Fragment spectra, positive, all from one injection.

spec = Spectrum(spectrum="S1", precursor_mz=244.2019, charge="1+", mz_values=np.array([244.2019, 100.0757, 114.0914, 84.0809, 70.0655, 86.0965, 116.0706, 113.0346, 128.1070, 227.1028, 72.0811, 129.1022, 130.0864, 84.0445, 147.1128, 227.1752, 128.0707, 101.0791, 112.0506, 86.0602, 74.0603, 115.0948, 181.0969, 115.0866, 102.0550, 175.1192, 127.0866, 182.0809, 98.0599, 110.0714, 158.0812, 140.0709, 198.1128, 82.0653, 185.0925, 173.1285]), intensity_values=np.array([100, 100, 51, 29, 22, 22, 21, 19, 15, 15, 14, 12, 11, 10, 9, 6, 6, 5, 4, 4, 4, 4, 4, 4, 4, 4, 3, 3, 3, 3, 3, 3, 3, 2, 2, 2]), annotation=["C12H26N3O2+ (precursor)", "C5H10NO+", "C6H12NO+", "C5H10N+", "C4H8N+", "C5H12N+", "C5H10NO2+", "C4H5N2O2+", "C7H14NO+", "", "C4H10N+", "C6H13N2O+", "C6H12NO2+", "C4H6NO+", "C6H15N2O2+ loss of C6H11N", "C12H23N2O2+ loss of NH3", "C6H10NO2+", "", "C4H6N3O+", "C4H8NO+", "", "", "", "", "", "", "", "", "", "", "", "", "", "", "", ""])
The ion is C12H26N3O2+. (p = 0.95). RT 0.4 min.

spec = Spectrum(spectrum="S2", precursor_mz=260.1600, charge="1+", mz_values=np.array([86.0965, 143.1180, 197.1284, 132.1019, 243.1334, 84.0445, 242.1502, 101.0710, 171.1129, 129.0658, 83.0604, 84.0808, 102.0550, 70.0655, 160.0871, 120.0808, 144.1222, 214.1078, 225.1235, 196.1452, 130.0862, 57.0704, 87.0999, 216.0769, 147.1128, 72.0810, 69.0703, 141.0658, 130.0497, 85.0650, 131.0813, 116.0706, 129.1021, 56.0500, 233.1035, 60.0449]), intensity_values=np.array([100, 69, 53, 50, 35, 29, 28, 18, 17, 16, 12, 10, 8, 7, 7, 6, 6, 6, 6, 5, 5, 5, 5, 4, 4, 4, 4, 3, 3, 3, 3, 3, 3, 3, 3, 2]), annotation=["C5H12N+", "C7H15N2O+", "C10H17N2O2+ loss of CH5NO2", "C6H14NO2+", "C11H19N2O4+ loss of NH3", "C4H6NO+", "C11H20N3O3+ loss of H2O", "C4H9N2O+", "C8H15N2O2+ loss of C3H7NO2", "C5H9N2O2+", "C4H7N2+", "C5H10N+", "C4H8NO2+", "C4H8N+", "C9H10N3+", "C8H10N+", "", "C10H16NO4+ loss of CH6N2", "C11H17N2O3+ loss of H2O + NH3", "C10H18N3O+ loss of CH2O2 + H2O", "C6H12NO2+", "C4H9+", "", "", "", "", "", "", "", "", "", "", "", "", "", ""])
Likely formula C11H21N3O4 ([M+H]+, ion C11H22N3O4+). Likely class: Carboxylic acids and derivatives. (p = 0.97). RT 0.7 min.
Chance of each structure for C11H21N3O4 [M+H]+: Gln-Ile, CCC(C)C(NC(=O)C(N)CCC(N)=O)C(=O)O, p=0.13; Gln-Leu, CC(C)CC(NC(=O)C(N)CCC(N)=O)C(=O)O, p=0.04; something else, p=0.83

spec = Spectrum(spectrum="S3", precursor_mz=178.1221, charge="1+", mz_values=np.array([178.1227, 119.0492, 133.0318, 86.0966, 70.0655, 58.0656, 160.0758, 84.0809, 91.0543, 130.0864, 132.0843, 129.1021, 128.9507, 147.1126, 146.9613, 120.0527, 161.0799, 155.9752, 135.9457, 102.0547, 130.9821, 110.0713, 55.9349, 153.9980, 72.0812, 59.0735, 88.0215, 56.9653, 134.0349, 172.9527, 69.0703, 85.0284, 87.0264, 101.0598, 82.0652, 118.0862]), intensity_values=np.array([100, 47, 36, 32, 24, 23, 22, 21, 13, 12, 9, 9, 7, 7, 5, 4, 4, 3, 3, 3, 3, 3, 3, 3, 2, 2, 2, 2, 2, 2, 2, 2, 2, 2, 2, 2]), annotation=["C11H16NO+ (precursor)", "C8H7O+ loss of C3H9N", "", "C5H12N+ loss of C6H4O", "C4H8N+", "C3H8N+", "", "C5H10N+ loss of C6H6O", "C7H7+ loss of C4H9NO", "", "", "", "", "", "", "", "", "", "", "", "", "", "", "", "C4H10N+", "", "", "", "", "", "C5H9+", "", "", "", "", ""])
Likely formula C11H15NO ([M+H]+, ion C11H16NO+). (p = 0.91). RT 0.5 min.

spec = Spectrum(spectrum="S4", precursor_mz=229.1543, charge="1+", mz_values=np.array([70.0655, 212.0918, 184.0969, 229.1548, 116.0706, 213.0953, 86.0966, 114.0550, 86.0602, 139.0390, 71.0688, 84.0809, 72.0811, 185.1008, 183.1494, 154.0497, 84.0445]), intensity_values=np.array([100, 83, 32, 27, 16, 10, 10, 9, 5, 5, 5, 4, 3, 3, 3, 2, 2]), annotation=["C4H8N+", "", "C9H14NO3+ loss of C2H7N", "C11H21N2O3+ (precursor)", "C5H10NO2+", "", "C5H12N+", "C5H8NO2+", "C4H8NO+", "", "", "", "", "", "", "", ""])
Likely formula C11H20N2O3 ([M+H]+, ion C11H21N2O3+). Likely class: Carboxylic acids and derivatives. (p = 0.96). RT 0.7 min.
Chance of each structure for C11H20N2O3 [M+H]+: 1-(6-aminohexanoyl)pyrrolidine-2-carboxylic acid, NCCCCCC(=O)N1CCCC1C(=O)O (in silico), p=0.10; something else, p=0.90

spec = Spectrum(spectrum="S5", precursor_mz=277.1764, charge="1+", mz_values=np.array([118.0863, 100.0758, 277.1762, 86.0966, 132.1019, 60.0450, 84.0810, 145.0607, 72.0813, 259.1650, 189.1237, 70.0654, 143.1179, 117.0658, 88.0757, 231.1123, 119.0896, 213.9230, 232.1172, 101.0791, 74.0605, 236.0141, 82.0654, 128.0713, 110.0714, 136.0759, 130.0863, 87.0998, 84.0446, 235.1693, 120.0808]), intensity_values=np.array([100, 70, 39, 30, 18, 11, 10, 10, 9, 9, 8, 8, 7, 7, 7, 6, 5, 5, 5, 5, 3, 3, 3, 3, 3, 3, 3, 2, 2, 2, 2]), annotation=["C5H12NO2+", "C5H10NO+", "C12H25N2O5+ (precursor)", "C5H12N+", "C6H14NO2+", "C2H6NO+", "C5H10N+", "C5H9N2O3+", "C4H10N+", "C12H23N2O4+ loss of H2O", "C8H17N2O3+ loss of C4H8O2", "C4H8N+", "C7H15N2O+", "C4H9N2O2+", "C4H10NO+", "", "", "", "C10H18NO5+ loss of C2H7N", "", "", "", "", "", "", "", "", "", "", "", ""])
Likely formula C12H24N2O5 ([M+H]+, ion C12H25N2O5+). Likely class: Carboxylic acids and derivatives. (p = 0.98). RT 0.8 min.

spec = Spectrum(spectrum="S6", precursor_mz=290.1700, charge="1+", mz_values=np.array([86.0965, 143.1180, 173.1284, 187.1441, 85.0286, 145.0971, 84.0809, 173.0923, 74.0603, 152.0569, 72.0811, 111.0441, 136.0618, 100.0758, 70.0654, 129.0546, 213.0758, 120.0656, 130.0863, 171.1129, 201.1238, 75.0555, 159.0768, 101.0710, 118.0860, 272.1592, 231.0855, 60.0812, 116.0706, 215.1396, 110.0715, 129.1022, 101.0600, 84.0446, 120.0804, 147.0653]), intensity_values=np.array([100, 83, 62, 54, 46, 43, 41, 35, 31, 30, 29, 29, 29, 26, 22, 20, 15, 15, 15, 14, 14, 13, 12, 11, 11, 11, 11, 11, 11, 11, 10, 10, 10, 10, 9, 8]), annotation=["C5H12N+", "C7H15N2O+", "C8H17N2O2+", "C9H19N2O2+", "C4H5O2+", "C6H13N2O2+", "C5H10N+", "C7H13N2O3+", "C3H8NO+", "C7H8N2O2+•", "C4H10N+", "C6H7O2+", "", "C5H10NO+", "C4H8N+", "C6H9O3+", "", "C4H10NO3+", "C6H12NO2+", "C8H15N2O2+", "C9H17N2O3+ loss of C3H7NO2", "C2H7N2O+", "C6H11N2O3+", "C4H9N2O+", "C5H12NO2+", "C12H22N3O4+ loss of H2O", "", "C3H10N+", "C5H10NO2+", "C10H19N2O3+ loss of C2H5NO2", "C5H8N3+", "C6H13N2O+", "C5H9O2+", "C4H6NO+", "C8H10N+", "C6H11O4+"])
Likely formula C12H23N3O5 ([M+H]+, ion C12H24N3O5+). (p = 0.96). RT 0.5 min.
Chance of each structure for C12H23N3O5 [M+H]+: Gly-Leu-Thr, CC(C)CC(NC(=O)CN)C(=O)NC(C(=O)O)C(C)O, p=0.09; Leu-Gly-Thr, CC(C)CC(N)C(=O)NCC(=O)NC(C(=O)O)C(C)O, p=0.04; something else, p=0.87

spec = Spectrum(spectrum="S7", precursor_mz=215.1392, charge="1+", mz_values=np.array([116.0706, 72.0811, 70.0654, 215.1398, 86.0966, 84.0810, 169.0605, 198.0760, 84.9598, 169.1333, 168.0653, 170.0811, 117.0738, 170.1176, 84.0447, 121.0649, 152.0707, 176.9383, 124.0759, 128.0702, 125.0710, 129.1022, 140.0703, 204.9336, 158.9284, 74.0604, 196.0974, 112.0759, 130.0857, 169.0486, 144.1019, 198.0589, 132.1020, 114.0551, 73.0844, 198.1133]), intensity_values=np.array([100, 65, 43, 32, 23, 18, 17, 10, 9, 7, 7, 7, 6, 6, 6, 6, 6, 6, 5, 5, 5, 5, 3, 3, 3, 2, 2, 2, 2, 2, 2, 2, 2, 2, 2, 2]), annotation=["C5H10NO2+ loss of C5H9NO", "C4H10N+", "C4H8N+", "C10H19N2O3+ (precursor)", "C5H12N+", "C5H10N+", "", "", "", "", "", "C8H12NO3+ loss of C2H7N", "", "", "C4H6NO+", "", "C8H10NO2+ loss of C2H9NO", "", "", "", "C6H9N2O+ loss of C4H10O2", "C6H13N2O+ loss of C4H6O2", "", "", "", "C3H8NO+", "", "", "C6H12NO2+ loss of C4H7NO", "", "", "", "", "", "", ""])
Level 3: C10H18N2O3 | [M+H]+ | Valylproline or isomer | CC(C)C(N)C(=O)N1CCCC1C(=O)O. (Organic acids and derivatives > Carboxylic acids and derivatives). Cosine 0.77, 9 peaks. RT 0.6 min.

spec = Spectrum(spectrum="S8", precursor_mz=304.1509, charge="1+", mz_values=np.array([113.0233, 143.0340, 84.0809, 72.0811, 130.0863, 86.0965, 147.1128, 70.0655, 129.1022, 116.0707, 110.0714, 199.1077, 85.0286, 189.1234, 244.1738, 128.0706, 143.1180, 84.0445, 130.0498, 156.0770, 201.1237, 287.0685, 287.1199, 241.1179, 97.0285, 102.0549, 81.0338, 257.1135, 187.0716, 98.0601, 100.0214, 114.0553, 74.0603, 88.0393, 286.1367, 171.1132]), intensity_values=np.array([100, 98, 97, 57, 40, 31, 27, 27, 22, 21, 18, 17, 15, 15, 15, 15, 14, 14, 14, 13, 10, 10, 10, 10, 9, 9, 9, 9, 9, 9, 8, 8, 8, 7, 7, 7]), annotation=["C5H5O3+", "C6H7O4+", "C5H10N+", "C4H10N+", "C6H12NO2+", "C5H12N+", "C6H15N2O2+", "C4H8N+", "C6H13N2O+", "C5H10NO2+", "C5H8N3+", "C9H15N2O3+", "C4H5O2+", "C8H17N2O3+", "", "C6H10NO2+", "C7H15N2O+", "C4H6NO+", "C5H8NO3+", "C6H10N3O2+", "C9H17N2O3+", "", "", "C11H17N2O4+ loss of CH5NO2", "C5H5O2+", "C4H8NO2+", "C5H5O+", "C11H17N2O5+ loss of CH5NO", "C7H11N2O4+", "C5H8NO+", "", "C5H8NO2+", "C3H8NO+", "C3H6NO2+", "", "C8H15N2O2+"])
Likely formula C12H21N3O6 ([M+H]+, ion C12H22N3O6+). (p = 0.98). RT 0.4 min.

spec = Spectrum(spectrum="S9", precursor_mz=401.2869, charge="1+", mz_values=np.array([401.2872, 86.0966, 175.1191, 199.1805, 70.0655, 84.0810, 116.0706, 72.0811, 158.0926, 271.1759, 60.0561, 156.1135, 110.0715, 227.1756, 112.0871, 115.0868, 84.0445, 130.0862, 176.1218, 130.0975, 166.0859, 129.1024, 156.0769, 120.0807, 366.2514, 384.2625, 87.0999, 102.0550, 74.0603, 143.1183, 160.0759, 200.1839, 288.2026, 136.0754]), intensity_values=np.array([100, 76, 67, 25, 25, 15, 14, 12, 11, 10, 9, 9, 8, 6, 5, 5, 5, 4, 4, 4, 4, 4, 4, 4, 3, 3, 3, 3, 3, 3, 3, 3, 2, 2]), annotation=["C18H37N6O4+ (precursor)", "C5H12N+", "C6H15N4O2+", "C11H23N2O+", "C4H8N+", "C5H10N+", "C5H10NO2+", "C4H10N+", "C6H12N3O2+", "C12H23N4O3+", "", "C7H14N3O+", "C5H8N3+", "C12H23N2O2+", "C5H10N3+", "C5H11N2O+", "C4H6NO+", "C6H12NO2+", "", "C5H12N3O+", "C9H12NO2+", "C6H13N2O+", "C6H10N3O2+", "C8H10N+", "C18H32N5O3+ loss of H2O + NH3", "C18H34N5O4+ loss of NH3", "", "C4H8NO2+", "C3H8NO+", "", "", "", "C12H26N5O3+", ""])
[M+H]+ of leucylisoleucylarginine (C18H36N6O4); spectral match. CCC(C)C(NC(=O)C(N)CC(C)C)C(=O)NC(CCCN=C(N)N)C(=O)O Ambiguous: leucylleucylarginine (CC(C)CC(N)C(=O)NC(CC(C)C)C(=O)NC(CCCN=C(N)N)C(=O)O) fits too. Compound class: Organic Polymers / Polypeptides. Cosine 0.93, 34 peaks. RT 0.5 min.

spec = Spectrum(spectrum="S10", precursor_mz=178.0894, charge="1+", mz_values=np.array([133.0317, 178.0896, 132.0842, 130.0863, 84.0809, 102.0550, 87.0264, 134.0352, 58.0656, 61.0110]), intensity_values=np.array([100, 32, 26, 19, 17, 8, 7, 6, 5, 4]), annotation=["C5H9O2S+ loss of C2H7N", "C7H16NO2S+ (precursor)", "C6H14NS+ loss of CH2O2", "C6H12NO2+ loss of CH4S", "C5H10N+ loss of C2H6O2S", "C4H8NO2+ loss of C3H8S", "C4H7S+ loss of C3H9NO2", "", "C3H8N+", "C2H5S+"])
Likely formula C7H15NO2S ([M+H]+, ion C7H16NO2S+). Likely class: Carboxylic acids and derivatives. (p = 1.00). RT 0.4 min.
Chance of each structure for C7H15NO2S [M+H]+: 2-(dimethylamino)-4-methylsulfanylbutanoic acid, CSCCC(C(=O)O)N(C)C, p=0.35; 2-(ethylamino)-4-methylsulfanylbutanoic acid, CCNC(CCSC)C(=O)O, p=0.06; something else, p=0.59

spec = Spectrum(spectrum="S11", precursor_mz=247.1300, charge="1+", mz_values=np.array([86.0966, 132.1020, 201.1233, 88.0395, 166.0863, 212.0917, 141.1023, 230.0486, 84.0810, 187.1076, 229.1179, 184.0428, 183.1130, 124.0870, 69.0704, 70.0655, 72.0811, 184.0978, 110.0236, 115.0502, 87.0554, 143.1179, 87.0999, 247.1269, 133.1053, 189.1233, 156.1022, 202.1262, 116.0703, 201.1030, 81.0336, 174.0222, 138.0371, 84.0445, 137.0597, 186.0216]), intensity_values=np.array([100, 77, 43, 38, 21, 20, 19, 12, 12, 12, 9, 9, 8, 8, 8, 7, 7, 7, 7, 7, 6, 6, 6, 6, 5, 5, 5, 5, 4, 4, 4, 4, 3, 3, 3, 3]), annotation=["C5H12N+", "C6H14NO2+", "C9H17N2O3+ loss of CH2O2", "C3H6NO2+", "C9H12NO2+ loss of CH7NO3", "C10H14NO4+ loss of H2O + NH3", "C7H13N2O+", "", "C5H10N+", "C8H15N2O3+ loss of C2H4O2", "C10H17N2O4+ loss of H2O", "", "C9H15N2O2+ loss of CH2O2 + H2O", "", "C5H9+", "C4H8N+", "C4H10N+", "C9H14NO3+ loss of CH5NO2", "C5H4NO2+", "C4H7N2O2+", "C3H7N2O+", "C7H15N2O+", "", "C10H19N2O5+ (precursor)", "", "C8H17N2O3+ loss of C2H2O2", "C8H14NO2+ loss of C2H5NO3", "", "C5H10NO2+", "", "", "", "", "C4H6NO+", "", ""])
Putatively aspartylleucine (C10H18N2O5, [M+H]+): CC(C)CC(NC(=O)C(N)CC(=O)O)C(=O)O A positional isomer or stereoisomer could give the same spectrum. Class: Organic acids and derivatives / Carboxylic acids and derivatives. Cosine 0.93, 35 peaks. RT 0.7 min.

spec = Spectrum(spectrum="S12", precursor_mz=265.1100, charge="1+", mz_values=np.array([122.0713, 144.0479, 86.0966, 84.0808, 72.0811, 70.0656, 110.0716, 123.0747, 265.1138, 129.1026, 86.0601, 81.0450, 56.0501, 145.0516, 205.0499]), intensity_values=np.array([100, 32, 15, 11, 10, 8, 8, 8, 7, 6, 3, 2, 2, 2, 2]), annotation=["C6H8N3+", "C6H10NOS+", "C5H12N+", "C5H10N+", "C4H10N+", "C4H8N+", "C5H8N3+", "", "C12H17N4OS+ (precursor)", "C6H13N2O+", "", "", "", "", ""])
The ion is C12H17N4OS+. Likely class: Diazines. (p = 1.00). RT 0.8 min.

spec = Spectrum(spectrum="S13", precursor_mz=418.2298, charge="1+", mz_values=np.array([187.1441, 204.0980, 187.0714, 86.0965, 170.0447, 87.0554, 215.1392, 74.0603, 101.0711, 145.0608, 186.0876, 124.0394, 143.1178, 188.1478, 72.0810, 70.0655, 205.1010, 330.1646, 329.1823, 84.0444, 158.0931, 142.1231, 169.0613, 56.0500, 84.0809, 201.1229, 173.1286, 185.1653, 169.1336, 147.1129, 130.0864, 228.1348, 188.0744, 219.1345, 58.0657, 189.0871]), intensity_values=np.array([100, 71, 44, 41, 30, 30, 26, 21, 17, 12, 11, 10, 9, 9, 8, 8, 6, 6, 5, 5, 5, 4, 4, 4, 4, 3, 3, 3, 3, 3, 3, 3, 3, 3, 3, 3]), annotation=["C9H19N2O2+", "C7H14N3O4+", "C7H11N2O4+", "C5H12N+", "C7H8NO4+", "C3H7N2O+", "C10H19N2O3+", "C3H8NO+", "C4H9N2O+", "C5H9N2O3+", "C7H12N3O3+", "C6H6NO2+", "C7H15N2O+", "", "C4H10N+", "C4H8N+", "", "C14H24N3O6+ loss of C3H8N2O", "C14H25N4O5+ loss of C3H7NO2", "C4H6NO+", "C6H12N3O2+", "C8H16NO+", "", "", "", "", "", "", "", "", "", "", "", "", "", ""])
Likely formula C17H31N5O7 ([M+H]+, ion C17H32N5O7+). Likely class: Polypeptides. (p = 1.00). RT 0.7 min.
Chance of each structure for C17H31N5O7 [M+H]+: CC(C)CC(NC(=O)C(N)C(C)O)C(=O)NC(CC(N)=O)C(=O)NC(C)C(=O)O (in silico), p=0.10; CCC(C)C(NC(=O)C(N)C(C)O)C(=O)NC(CC(N)=O)C(=O)NC(C)C(=O)O (in silico), p=0.04; something else, p=0.86

spec = Spectrum(spectrum="S14", precursor_mz=182.0810, charge="1+", mz_values=np.array([136.0757, 165.0547, 123.0440, 119.0492, 147.0440, 182.0807, 137.0792, 96.0444, 87.0441, 91.0542, 166.0581, 124.0474, 138.0548, 84.0809, 95.0492, 86.0965, 86.0602, 148.0474, 113.9638, 72.0811, 120.0525]), intensity_values=np.array([100, 44, 38, 22, 20, 16, 10, 9, 9, 6, 5, 3, 3, 3, 3, 2, 2, 2, 2, 2, 2]), annotation=["C8H10NO+ loss of CH2O2", "C9H9O3+ loss of NH3", "C7H7O2+ loss of C2H5NO", "C8H7O+ loss of CH5NO2", "C9H7O2+ loss of H2O + NH3", "C9H12NO3+ (precursor)", "", "", "", "C7H7+ loss of C2H5NO3", "", "", "", "", "C6H7O+ loss of C3H5NO2", "", "", "", "", "", ""])
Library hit: Tyrosine; C9H11NO3; [M+H]+; c1cc(CC(N)C(=O)O)ccc1O. Belongs to Organic acids and derivatives / Carboxylic acids and derivatives. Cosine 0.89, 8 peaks. RT 0.3 min.

spec = Spectrum(spectrum="S15", precursor_mz=222.1126, charge="1+", mz_values=np.array([120.0808, 222.1127, 176.1070, 178.1227, 119.0493, 58.0656, 176.0705, 130.0653, 163.0394, 158.0966, 91.0542, 90.9766, 135.0441, 84.0809, 132.0443, 70.0655, 177.1104, 179.1264, 148.0754, 86.0966, 137.1074, 72.0811]), intensity_values=np.array([100, 40, 27, 18, 16, 14, 8, 7, 7, 6, 5, 5, 5, 5, 3, 3, 3, 3, 2, 2, 2, 2]), annotation=["C8H10N+", "C12H16NO3+ (precursor)", "C11H14NO+ loss of CH2O2", "C11H16NO+ loss of CO2", "C8H7O+", "C3H8N+", "C10H10NO2+ loss of C2H6O", "C9H8N+ loss of C3H8O3", "C9H7O3+ loss of C3H9N", "C11H12N+ loss of CH2O2 + H2O", "C7H7+", "", "C8H7O2+ loss of C4H9NO", "C5H10N+", "", "", "", "", "", "", "", ""])
The ion is C12H16NO3+. (p = 1.00). RT 0.7 min.

spec = Spectrum(spectrum="S16", precursor_mz=342.2029, charge="1+", mz_values=np.array([342.2026, 110.0714, 296.1964, 156.0769, 86.0966, 95.0605, 70.0655, 84.0810, 112.0869, 297.2014, 111.0748, 116.0707, 298.2117, 72.0811, 136.0760, 83.0606, 215.1398, 157.0805, 84.0446, 228.1341]), intensity_values=np.array([100, 51, 24, 21, 6, 6, 6, 5, 4, 4, 4, 3, 2, 2, 2, 2, 2, 2, 1, 1]), annotation=["C16H28N3O5+ (precursor)", "C5H8N3+", "C15H26N3O3+ loss of CH2O2", "C6H10N3O2+", "C5H12N+", "C5H7N2+", "C4H8N+", "C5H10N+", "C5H10N3+", "", "", "C5H10NO2+", "C15H28N3O3+ loss of CO2", "C4H10N+", "C8H10NO+", "C4H7N2+", "", "", "C4H6NO+", ""])
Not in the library, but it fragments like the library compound (CCCCCCCCC(=O)NC(Cc1c[nH]cn1)C(=O)O) offset by +46.0055 = +CH2O2. Formula C16H27N3O5, [M+H]+. The formula is firmer than the structure. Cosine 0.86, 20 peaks. RT 0.7 min.

spec = Spectrum(spectrum="S17", precursor_mz=279.1338, charge="1+", mz_values=np.array([116.0707, 136.0758, 70.0655, 279.1338, 86.0965, 137.0792, 72.0811, 84.0809, 119.0493, 117.0741, 114.0553, 262.1073, 91.0543, 129.1020, 147.0446, 147.1129, 149.0236, 130.0863, 110.0714]), intensity_values=np.array([100, 89, 22, 19, 14, 7, 7, 6, 5, 5, 5, 4, 4, 3, 3, 3, 3, 3, 2]), annotation=["C5H10NO2+ (piece *N1CCCC1C(=O)O)", "C8H10NO+ tyrosine immonium", "C4H8N+ pyrrolinium (proline/pyrrolidine immonium)", "C14H19N2O4+ (precursor)", "C5H12N+", "", "C4H10N+", "C5H10N+", "C8H7O+", "", "C5H8NO2+ (piece *N1CCCC1C(=O)O)", "C14H16NO4+ loss of NH3", "C7H7+ benzyl/tropylium", "", "C9H7O2+", "", "C8H5O3+", "", ""])
Neutral formula C14H18N2O4 ([M+H]+); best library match tyrosyl-proline, SMILES C(N)(Cc1ccc(O)cc1)C(=O)N1CCCC1C(=O)O. Compound class: Organic acids and derivatives / Carboxylic acids and derivatives. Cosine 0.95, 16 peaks. RT 0.7 min.

spec = Spectrum(spectrum="S18", precursor_mz=189.1231, charge="1+", mz_values=np.array([72.0811, 84.0809, 126.0913, 128.0706, 130.0863, 144.1020, 114.0914, 142.0863, 100.0757, 129.1022, 172.0968, 189.1230, 87.0441, 130.0499, 112.0757, 171.1492, 70.0654, 114.0550, 143.1178, 84.0445, 154.0862, 98.0601, 170.0813, 86.0966, 147.1127, 55.0547, 60.0812, 86.0601, 73.0844, 98.0964, 104.0706, 126.0551, 102.0550, 129.0742, 101.0598, 82.0653]), intensity_values=np.array([100, 52, 47, 41, 36, 35, 28, 25, 25, 23, 21, 20, 15, 15, 15, 11, 10, 10, 9, 8, 6, 6, 6, 6, 5, 5, 5, 5, 5, 4, 4, 4, 4, 4, 4, 4]), annotation=["C4H10N+", "C5H10N+", "C7H12NO+ loss of CH5NO2", "C6H10NO2+ loss of C2H7NO", "C6H12NO2+ loss of C2H5NO", "C7H14NO2+ loss of CH3NO", "C6H12NO+ loss of C2H5NO2", "C7H12NO2+ loss of CH5NO", "C5H10NO+ loss of C3H7NO2", "C6H13N2O+ loss of C2H4O2", "C8H14NO3+ loss of NH3", "C8H17N2O3+ (precursor)", "C4H7O2+", "C5H8NO3+ loss of C3H9N", "C6H10NO+ loss of C2H7NO2", "", "C4H8N+", "C5H8NO2+ loss of C3H9NO", "C7H15N2O+ loss of CH2O2", "C4H6NO+", "C8H12NO2+ loss of H2O + NH3", "C5H8NO+ loss of C3H9NO2", "", "C5H12N+", "C6H15N2O2+ loss of C2H2O", "C4H7+", "C3H10N+", "C4H8NO+", "", "C6H12N+ loss of C2H5NO3", "", "", "", "", "", ""])
Likely formula C8H16N2O3 ([M+H]+, ion C8H17N2O3+). (p = 0.83). RT 0.3 min.
Chance of each structure for C8H16N2O3 [M+H]+: N-alpha-acetyllysine, CC(=O)NC(CCCCN)C(=O)O, p=0.11; something else, p=0.89

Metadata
Organism or sample type: Mus musculus
Mass spectrometer: Q Exactive
Preparation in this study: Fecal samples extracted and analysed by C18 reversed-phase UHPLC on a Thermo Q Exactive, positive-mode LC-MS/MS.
Study design: Fecal metabolomics of mice subjected to sleep disruption compared with undisturbed controls. Mice on regular chow or high-fat diet were sampled before sleep disruption and 2 and 4 days after it began.
Sample: treatment: control (no sleep disruption); latitude and longitude as deposited: 42.06 N, 87.67 W; material: feces; time: day 2 of sleep disruption; method: C18 RP UHPLC, Q Exactive, positive mode; strain: C57BL/6N; medium: regular chow diet
Project: ONR MouseStudy
MassIVE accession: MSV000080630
